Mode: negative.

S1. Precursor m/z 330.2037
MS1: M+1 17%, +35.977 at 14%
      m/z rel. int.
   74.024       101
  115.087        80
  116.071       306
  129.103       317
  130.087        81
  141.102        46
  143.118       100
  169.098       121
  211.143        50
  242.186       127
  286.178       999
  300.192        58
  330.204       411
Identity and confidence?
Ion C15H28N3O5-, likely [M-H]- of C15H29N3O5; structure open. (p = 0.99). tR 2.5 min. CE 57.
Peak assignments: 330.204 C15H28N3O5- (precursor) | 300.192 C14H26N3O4- loss of CH2O | 286.178 C13H24N3O4- loss of C2H4O | 242.186 C12H24N3O2- loss of C3H4O3 | 211.143 C11H19N2O2- | 169.098 C8H13N2O2- | 143.118 C7H15N2O- | 141.102 C7H13N2O- | 130.087 C6H12NO2- | 129.103 C6H13N2O- | 116.071 C5H10NO2- | 115.087 C5H11N2O- | 74.024 C2H4NO2-
Possible structures for C15H29N3O5 [M-H]- (probability): Leu-Thr-Val, CC(C)CC(N)C(=O)NC(C(=O)NC(C(=O)O)C(C)C)C(C)O 0.15 | Ile-Thr-Val, CCC(C)C(N)C(=O)NC(C(=O)NC(C(=O)O)C(C)C)C(C)O 0.11 | something else 0.74

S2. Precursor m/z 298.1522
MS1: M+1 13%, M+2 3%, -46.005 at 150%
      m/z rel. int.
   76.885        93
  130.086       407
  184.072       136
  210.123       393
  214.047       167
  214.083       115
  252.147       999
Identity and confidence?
Ion formula C12H20N5O4-; adduct and structure open. Class: Carboxylic acids and derivatives. Another ion of the same compound would help confirm this. (p = 0.98). tR 2.3 min. CE 57.
Peak assignments: 252.147 C11H18N5O2- loss of CH2O2 | 214.083 C8H12N3O4- loss of C4H8N2 | 210.123 C10H16N3O2- loss of C2H4N2O2 | 184.072 C7H10N3O3- | 130.086 C6H12NO2-

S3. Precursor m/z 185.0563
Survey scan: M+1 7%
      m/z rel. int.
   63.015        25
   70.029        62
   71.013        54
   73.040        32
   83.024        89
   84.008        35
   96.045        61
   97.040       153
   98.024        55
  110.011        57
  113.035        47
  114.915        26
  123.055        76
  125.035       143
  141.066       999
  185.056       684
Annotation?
Ion formula C7H9N2O4-; adduct and structure open. Class: Carboxylic acids and derivatives. (p = 1.00). tR 2.5 min. CE 57.
Peak assignments: 185.056 C7H9N2O4- (precursor) | 141.066 C6H9N2O2- loss of CO2 | 125.035 C5H5N2O2- loss of C2H4O2 | 123.055 C6H7N2O- loss of CH2O3 | 113.035 C4H5N2O2- loss of C3H4O2 | 98.024 C4H4NO2- loss of C3H5NO2 | 97.040 C4H5N2O- loss of C3H4O3 | 96.045 C5H6NO- loss of C2H3NO3 | 83.024 C3H3N2O- | 71.013 C3H3O2- | 70.029 C3H4NO-

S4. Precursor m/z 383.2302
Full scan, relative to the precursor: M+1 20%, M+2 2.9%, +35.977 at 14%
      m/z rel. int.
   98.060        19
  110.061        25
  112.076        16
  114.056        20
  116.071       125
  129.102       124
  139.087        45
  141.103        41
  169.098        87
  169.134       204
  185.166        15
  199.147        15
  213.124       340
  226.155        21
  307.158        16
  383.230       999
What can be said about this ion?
Ion formula C18H31N4O5-; adduct and structure open. Class: Polypeptides. (p = 0.99). tR 2.3 min. CE 57.
Peak assignments: 383.230 C18H31N4O5- (precursor) | 226.155 C11H20N3O2- | 213.124 C10H17N2O3- | 199.147 C15H19- | 185.166 C10H21N2O- | 169.134 C9H17N2O- | 169.098 C8H13N2O2- | 141.103 C7H13N2O- | 139.087 C7H11N2O- | 129.102 C6H13N2O- | 116.071 C5H10NO2- | 114.056 C5H8NO2- | 112.076 C6H10NO- | 110.061 C6H8NO- | 98.060 C5H8NO-

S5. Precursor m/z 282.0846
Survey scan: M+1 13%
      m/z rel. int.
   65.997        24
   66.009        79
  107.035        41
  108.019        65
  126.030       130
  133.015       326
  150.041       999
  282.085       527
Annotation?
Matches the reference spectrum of Guanosine. Formula C10H13N5O5, ion [M-H]-, structure Nc1nc(=O)c2ncn(C3OC(CO)C(O)C3O)c2[nH]1. Belongs to Purine nucleosides. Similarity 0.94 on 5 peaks. tR 2.4 min. CE 57.
Peak assignments: 282.085 C10H12N5O5- (precursor) | 150.041 C5H4N5O- (piece *n1cnc2c(=O)nc(N)[nH]c21) | 126.030 C4H4N3O2- | 108.019 C4H2N3O-

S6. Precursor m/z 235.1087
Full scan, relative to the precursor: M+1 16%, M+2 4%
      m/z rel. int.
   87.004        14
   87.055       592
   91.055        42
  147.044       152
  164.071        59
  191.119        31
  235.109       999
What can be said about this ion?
C12H16N2O3, seen as [M-H]-. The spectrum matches Ala-phe, CC(N)C(=O)NC(Cc1ccccc1)C(=O)O (MSI level 2). Compound class: Organic acids and derivatives / Carboxylic acids and derivatives. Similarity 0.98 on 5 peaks. tR 2.5 min. CE 57.
Peak assignments: 235.109 C12H15N2O3- (precursor) | 191.119 C11H15N2O- loss of CO2 | 164.071 C9H10NO2- (piece *NC(Cc1ccccc1)C(=O)O) | 147.044 C9H7O2- (piece *C(Cc1ccccc1)C(=O)O) | 91.055 C7H7- (piece *Cc1ccccc1) | 87.055 C3H7N2O-

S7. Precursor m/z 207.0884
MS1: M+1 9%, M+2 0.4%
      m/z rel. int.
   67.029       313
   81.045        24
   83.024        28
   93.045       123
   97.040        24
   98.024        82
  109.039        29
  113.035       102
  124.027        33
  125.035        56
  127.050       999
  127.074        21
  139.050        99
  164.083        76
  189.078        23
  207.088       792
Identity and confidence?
Ion C9H11N4O2-, likely [M-H]- of C9H12N4O2; structure open. Class: Carboxylic acids and derivatives. (p = 0.99). tR 2.3 min. CE 57.
Peak assignments: 207.088 C9H11N4O2- (precursor) | 164.083 C8H10N3O- loss of HNCO | 139.050 C6H7N2O2- loss of C3H4N2 | 127.050 C5H7N2O2- loss of C4H4N2 | 125.035 C5H5N2O2- loss of C4H6N2 | 113.035 C4H5N2O2- loss of C5H6N2 | 98.024 C4H4NO2- | 93.045 C5H5N2- | 67.029 C3H3N2-
Possible structures for C9H12N4O2 [M-H]- (probability): 3-(1H-imidazol-5-ylmethyl)-6-methylpiperazine-2,5-dione, CC1NC(=O)C(Cc2cnc[nH]2)NC1=O (in silico) 0.15 | something else 0.85

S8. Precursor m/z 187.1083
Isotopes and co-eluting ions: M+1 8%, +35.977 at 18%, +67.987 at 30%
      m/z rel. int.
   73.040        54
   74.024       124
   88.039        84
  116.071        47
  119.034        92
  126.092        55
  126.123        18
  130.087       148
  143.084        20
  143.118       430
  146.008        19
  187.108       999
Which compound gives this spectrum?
Ion C8H15N2O3-, likely [M-H]- of C8H16N2O3; structure open. Class: Carboxylic acids and derivatives. (p = 0.91). tR 2.5 min. CE 57.
Peak assignments: 187.108 C8H15N2O3- (precursor) | 143.118 C7H15N2O- loss of CO2 | 130.087 C6H12NO2- loss of C2H3NO | 126.092 C7H12NO- loss of CH3NO2 | 116.071 C5H10NO2- loss of C3H5NO | 88.039 C3H6NO2- loss of C5H9NO | 74.024 C2H4NO2- | 73.040 C2H5N2O-
Possible structures for C8H16N2O3 [M-H]- (probability): Gly-Leu, CC(C)CC(NC(=O)CN)C(=O)O 0.45 | Ala-Val, CC(N)C(=O)NC(C(=O)O)C(C)C 0.09 | Gly-Ile, CCC(C)C(NC(=O)CN)C(=O)O 0.06 | something else 0.40

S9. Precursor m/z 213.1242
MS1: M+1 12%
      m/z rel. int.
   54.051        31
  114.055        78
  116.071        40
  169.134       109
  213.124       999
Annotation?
Ion C10H17N2O3-, likely [M-H]- of C10H18N2O3; structure open. Class: Carboxylic acids and derivatives. (p = 0.99). tR 2.5 min. CE 57.
Peak assignments: 213.124 C10H17N2O3- (precursor) | 169.134 C9H17N2O- loss of CO2 | 116.071 C5H10NO2- loss of C5H7NO | 114.055 C5H8NO2- loss of C5H9NO
Possible structures for C10H18N2O3 [M-H]- (probability): Valylproline, CC(C)C(N)C(=O)N1CCCC1C(=O)O 0.13 | H-Pro-Val-OH, CC(C)C(NC(=O)C1CCCN1)C(=O)O 0.09 | something else 0.78

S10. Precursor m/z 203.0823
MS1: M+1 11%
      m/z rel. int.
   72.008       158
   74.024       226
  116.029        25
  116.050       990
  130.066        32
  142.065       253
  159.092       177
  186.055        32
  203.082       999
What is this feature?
[M-H]-, C11H12N2O2, C(=O)(O)C(N)Cc1c[nH]c2ccccc12, Tryptophan [level 2]. Class: Organoheterocyclic compounds > Indoles and derivatives. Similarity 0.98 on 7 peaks. tR 2.3 min. CE 57.
Peak assignments: 203.082 C11H11N2O2- (precursor) | 186.055 C11H8NO2- loss of NH3 | 159.092 C10H11N2- loss of CO2 | 142.065 C10H8N- loss of CH3NO2 | 130.066 C9H8N- (piece *Cc1c[nH]c2ccccc12) | 116.050 C8H6N- (piece *c1c[nH]c2ccccc12) | 74.024 C2H4NO2- glycinate | 72.008 C2H2NO2-

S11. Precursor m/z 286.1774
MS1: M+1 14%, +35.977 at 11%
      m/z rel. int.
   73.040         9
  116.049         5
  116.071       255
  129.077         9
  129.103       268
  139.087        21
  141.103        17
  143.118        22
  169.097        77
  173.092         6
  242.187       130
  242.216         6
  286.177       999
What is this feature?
Ion formula C13H24N3O4-; adduct and structure open. Class: Polypeptides. Possibly formed in the source. (p = 1.00). tR 2.4 min. CE 57.
Peak assignments: 286.177 C13H24N3O4- (precursor) | 242.187 C12H24N3O2- loss of CO2 | 169.097 C8H13N2O2- | 143.118 C7H15N2O- | 141.103 C7H13N2O- | 139.087 C7H11N2O- | 129.103 C6H13N2O- | 116.071 C5H10NO2-

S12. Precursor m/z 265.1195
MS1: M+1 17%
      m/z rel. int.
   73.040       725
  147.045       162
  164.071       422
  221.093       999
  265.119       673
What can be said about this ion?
[M-H]- of C13H18N2O4: H-Thr-Phe-OH, CC(O)C(N)C(=O)NC(Cc1ccccc1)C(=O)O, or an isomer much like it. Class: Carboxylic acids and derivatives. (p = 0.95). tR 2.5 min. CE 57.
Peak assignments: 265.119 C13H17N2O4- (precursor) | 221.093 C11H13N2O3- loss of C2H4O | 164.071 C9H10NO2- | 147.045 C9H7O2- | 73.040 C2H5N2O-
Possible structures for C13H18N2O4 [M-H]- (probability): H-Thr-Phe-OH, CC(O)C(N)C(=O)NC(Cc1ccccc1)C(=O)O 0.95 | something else 0.05

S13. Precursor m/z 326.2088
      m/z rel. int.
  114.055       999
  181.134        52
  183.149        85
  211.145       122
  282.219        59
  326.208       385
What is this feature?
Ion C16H28N3O4-, likely [M-H]- of C16H29N3O4; structure open. Class: Carboxylic acids and derivatives. (p = 0.99). tR 2.3 min. CE 57.
Peak assignments: 326.208 C16H28N3O4- (precursor) | 282.219 C15H28N3O2- loss of CO2 | 211.145 C11H19N2O2- | 183.149 C10H19N2O- | 181.134 C10H17N2O- | 114.055 C5H8NO2-

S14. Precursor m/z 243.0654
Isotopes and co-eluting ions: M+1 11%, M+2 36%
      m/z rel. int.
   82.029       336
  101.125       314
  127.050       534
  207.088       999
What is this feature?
Ion C9H12ClN4O2-, likely [M+Cl]- of C9H12N4O2; structure open. Class: Carboxylic acids and derivatives. Another ion of the same compound would help confirm this. (p = 0.93). tR 2.3 min. CE 57.
Peak assignments: 207.088 C9H11N4O2- loss of HCl | 127.050 C5H7N2O2- | 82.029 C4H4NO-

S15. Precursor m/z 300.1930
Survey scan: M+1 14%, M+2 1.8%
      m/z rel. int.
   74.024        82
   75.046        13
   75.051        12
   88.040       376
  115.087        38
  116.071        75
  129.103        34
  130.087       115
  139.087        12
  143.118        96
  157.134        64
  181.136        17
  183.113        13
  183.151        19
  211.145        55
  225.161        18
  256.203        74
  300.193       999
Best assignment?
Ion C14H26N3O4-, likely [M-H]- of C14H27N3O4; structure open. (p = 1.00). tR 2.4 min. CE 57.
Peak assignments: 300.193 C14H26N3O4- (precursor) | 256.203 C13H26N3O2- loss of CO2 | 225.161 C12H21N2O2- loss of C2H5NO2 | 211.145 C11H19N2O2- loss of C3H7NO2 | 183.151 C10H19N2O- | 157.134 C8H17N2O- | 143.118 C7H15N2O- | 130.087 C6H12NO2- | 129.103 C6H13N2O- | 116.071 C5H10NO2- | 115.087 C5H11N2O- | 88.040 C3H6NO2- | 74.024 C2H4NO2-
Possible structures for C14H27N3O4 [M-H]- (probability): Leu-Val-Ala, CC(C)CC(N)C(=O)NC(C(=O)NC(C)C(=O)O)C(C)C 0.09 | Ile-Val-Ala, CCC(C)C(N)C(=O)NC(C(=O)NC(C)C(=O)O)C(C)C 0.03 | something else 0.88

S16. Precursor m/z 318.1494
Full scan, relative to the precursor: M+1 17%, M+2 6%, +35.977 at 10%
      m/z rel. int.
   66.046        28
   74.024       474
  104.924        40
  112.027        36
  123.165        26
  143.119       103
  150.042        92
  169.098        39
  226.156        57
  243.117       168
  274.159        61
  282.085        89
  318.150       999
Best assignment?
Ion formula C13H24N3O4S-; adduct and structure open. Class: Carboxylic acids and derivatives. (p = 0.99). tR 2.4 min. CE 57.
Peak assignments: 318.150 C13H24N3O4S- (precursor) | 274.159 C12H24N3O2S- loss of CO2 | 243.117 C11H19N2O2S- loss of C2H5NO2 | 226.156 C11H20N3O2- loss of C2H4O2S | 169.098 C8H13N2O2- | 143.119 C7H15N2O- | 74.024 C2H4NO2-

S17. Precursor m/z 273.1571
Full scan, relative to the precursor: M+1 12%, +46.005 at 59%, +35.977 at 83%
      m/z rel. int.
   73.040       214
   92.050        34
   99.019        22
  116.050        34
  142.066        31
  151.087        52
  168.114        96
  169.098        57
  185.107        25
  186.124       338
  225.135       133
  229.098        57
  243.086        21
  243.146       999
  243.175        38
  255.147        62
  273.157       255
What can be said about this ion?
Ion C11H21N4O4-, likely [M-H]- of C11H22N4O4; structure open. Class: Carboxylic acids and derivatives. (p = 0.97). tR 2.4 min. CE 57.
Peak assignments: 273.157 C11H21N4O4- (precursor) | 255.147 C11H19N4O3- loss of H2O | 243.146 C10H19N4O3- loss of CH2O | 225.135 C10H17N4O2- loss of CH4O2 | 186.124 C8H16N3O2- loss of C3H5NO2 | 169.098 C8H13N2O2- | 168.114 C8H14N3O- | 151.087 C8H11N2O- | 73.040 C2H5N2O-
Possible structures for C11H22N4O4 [M-H]- (probability): CC(C)CC(NC(=O)C(N)CO)C(=O)NCC(N)=O 0.23 | CCC(C)C(NC(=O)C(N)CO)C(=O)NCC(N)=O (in silico) 0.03 | something else 0.74

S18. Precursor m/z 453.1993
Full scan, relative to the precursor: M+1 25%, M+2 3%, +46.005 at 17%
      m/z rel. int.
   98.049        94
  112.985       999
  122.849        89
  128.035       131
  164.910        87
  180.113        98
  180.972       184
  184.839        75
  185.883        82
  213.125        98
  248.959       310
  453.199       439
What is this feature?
No confident match or formula. tR 2.6 min. CE 57.

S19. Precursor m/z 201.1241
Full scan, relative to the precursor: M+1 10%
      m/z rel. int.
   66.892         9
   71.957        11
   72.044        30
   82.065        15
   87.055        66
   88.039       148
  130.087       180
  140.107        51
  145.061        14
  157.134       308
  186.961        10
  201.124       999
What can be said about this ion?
Formula C9H18N2O3, ion [M-H]-. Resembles Ala-Leu (CC(C)CC(NC(=O)C(C)N)C(=O)O) but not peak for peak; possibly an isomer. Ambiguous: Ala-Ile (CCC(C)C(NC(=O)C(C)N)C(=O)O) fits too. Belongs to Carboxylic acids and derivatives. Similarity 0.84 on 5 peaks. tR 2.5 min. CE 57.
Peak assignments: 201.124 C9H17N2O3- (precursor) | 157.134 C8H17N2O- loss of CO2 | 140.107 C8H14NO- loss of CH3NO2 | 130.087 C6H12NO2- loss of C3H5NO | 87.055 C3H7N2O- | 82.065 C5H8N-

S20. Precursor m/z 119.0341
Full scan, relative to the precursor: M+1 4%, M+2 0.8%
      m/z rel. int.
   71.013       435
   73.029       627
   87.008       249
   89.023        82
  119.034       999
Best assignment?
Ion formula C4H7O4-; adduct and structure open. (p = 0.92). tR 2.4 min. CE 57.
Peak assignments: 119.034 C4H7O4- (precursor) | 89.023 C3H5O3- loss of CH2O | 87.008 C3H3O3- loss of CH4O | 73.029 C3H5O2- loss of CH2O2 | 71.013 C3H3O2- loss of CH4O2

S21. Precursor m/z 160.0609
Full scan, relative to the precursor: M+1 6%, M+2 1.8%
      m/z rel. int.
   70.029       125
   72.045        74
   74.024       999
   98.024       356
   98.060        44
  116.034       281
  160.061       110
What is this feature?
[M-H]- of C6H11NO4; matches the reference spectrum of CC(=O)NC(C(=O)O)C(C)O. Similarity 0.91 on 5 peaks. tR 2.4 min. CE 57.
Peak assignments: 160.061 C6H10NO4- (precursor) | 116.034 C4H6NO3- loss of C2H4O | 98.024 C4H4NO2- loss of C2H6O2 | 74.024 C2H4NO2- glycinate | 72.045 C3H6NO- loss of C3H4O3 | 70.029 C3H4NO- loss of C3H6O3

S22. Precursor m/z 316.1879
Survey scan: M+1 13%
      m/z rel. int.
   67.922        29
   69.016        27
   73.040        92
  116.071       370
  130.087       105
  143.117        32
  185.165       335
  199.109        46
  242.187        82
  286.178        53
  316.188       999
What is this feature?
Ion C14H26N3O5-, likely [M-H]- of C14H27N3O5; structure open. Class: Carboxylic acids and derivatives. (p = 1.00). tR 2.4 min. CE 57.
Peak assignments: 316.188 C14H26N3O5- (precursor) | 286.178 C13H24N3O4- loss of CH2O | 199.109 C9H15N2O3- | 185.165 C10H21N2O- | 143.117 C7H15N2O- | 130.087 C6H12NO2- | 116.071 C5H10NO2- | 73.040 C2H5N2O-
Possible structures for C14H27N3O5 [M-H]- (probability): Ser-Ile-Val, CCC(C)C(NC(=O)C(N)CO)C(=O)NC(C(=O)O)C(C)C 0.17 | Ser-Leu-Val, CC(C)CC(NC(=O)C(N)CO)C(=O)NC(C(=O)O)C(C)C 0.16 | something else 0.67

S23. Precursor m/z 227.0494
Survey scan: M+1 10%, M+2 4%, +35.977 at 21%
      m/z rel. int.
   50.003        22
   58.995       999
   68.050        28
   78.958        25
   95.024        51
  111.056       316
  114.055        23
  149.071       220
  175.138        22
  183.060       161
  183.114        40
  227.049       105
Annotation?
Ion C9H11N2O3S-, likely [M-H]- of C9H12N2O3S; structure open. (p = 0.98). tR 2.3 min. CE 57.
Peak assignments: 227.049 C9H11N2O3S- (precursor) | 183.060 C8H11N2OS- loss of CO2 | 149.071 C8H9N2O- loss of CH2O2S | 111.056 C5H7N2O- | 95.024 C4H3N2O- | 58.995 C2H3S-

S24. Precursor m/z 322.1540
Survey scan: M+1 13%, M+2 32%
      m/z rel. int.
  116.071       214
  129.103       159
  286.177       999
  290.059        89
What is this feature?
Ion C13H25ClN3O4-, likely [M+Cl]- of C13H25N3O4; structure open. (p = 0.99). tR 2.4 min. CE 57.
Peak assignments: 286.177 C13H24N3O4- loss of HCl | 129.103 C6H13N2O- | 116.071 C5H10NO2-
Possible structures for C13H25N3O4 [M+Cl]- (probability): Ile-Gly-Val, CCC(C)C(N)C(=O)NCC(=O)NC(C(=O)O)C(C)C 0.11 | Leu-Gly-Val, CC(C)CC(N)C(=O)NCC(=O)NC(C(=O)O)C(C)C 0.10 | something else 0.79

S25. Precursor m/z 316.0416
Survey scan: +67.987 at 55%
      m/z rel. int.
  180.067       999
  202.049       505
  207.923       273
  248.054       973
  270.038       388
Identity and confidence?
Unassigned. tR 2.5 min. CE 57.

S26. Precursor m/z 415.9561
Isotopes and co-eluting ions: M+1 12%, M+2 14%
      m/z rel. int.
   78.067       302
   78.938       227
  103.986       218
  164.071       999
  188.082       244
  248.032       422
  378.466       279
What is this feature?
Unknown. tR 2.3 min. CE 57.

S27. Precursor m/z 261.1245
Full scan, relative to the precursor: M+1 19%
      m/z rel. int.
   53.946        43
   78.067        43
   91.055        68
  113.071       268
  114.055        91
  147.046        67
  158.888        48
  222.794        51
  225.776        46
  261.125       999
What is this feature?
Ion formula C14H17N2O3-; adduct and structure open. Class: Carboxylic acids and derivatives. (p = 0.99). tR 2.3 min. CE 57.
Peak assignments: 261.125 C14H17N2O3- (precursor) | 147.046 C9H7O2- | 114.055 C5H8NO2- | 113.071 C5H9N2O- | 91.055 C7H7-

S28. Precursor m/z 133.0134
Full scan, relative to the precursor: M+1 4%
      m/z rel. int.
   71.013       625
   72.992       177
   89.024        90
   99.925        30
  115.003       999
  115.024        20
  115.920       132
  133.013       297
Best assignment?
Ion formula C4H5O5-; adduct and structure open. (p = 0.92). tR 2.6 min. CE 57.
Peak assignments: 133.013 C4H5O5- (precursor) | 115.003 C4H3O4- loss of H2O | 89.024 C3H5O3- loss of CO2 | 72.992 C2HO3- loss of C2H4O2 | 71.013 C3H3O2- loss of CH2O3

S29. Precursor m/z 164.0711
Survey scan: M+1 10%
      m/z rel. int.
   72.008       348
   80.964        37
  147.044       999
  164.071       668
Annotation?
Ion formula C9H10NO2-; adduct and structure open. Class: Carboxylic acids and derivatives. (p = 1.00). tR 2.3 min. CE 57.
Peak assignments: 164.071 C9H10NO2- (precursor) | 147.044 C9H7O2- loss of NH3 | 72.008 C2H2NO2- loss of C7H8

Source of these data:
Acquired on: Thermo Q Exactive HF hybrid Orbitrap
Sample metadata: dose: 20 µM; medium: Brain Heart Infusion; treatment: Doxapramhydrochloride; run type: medium control; material: bacterial growth medium; chromatography: HILIC; ACQUITY UPLC BEH Amide (150 x 2.1mm,1.7um)
Study: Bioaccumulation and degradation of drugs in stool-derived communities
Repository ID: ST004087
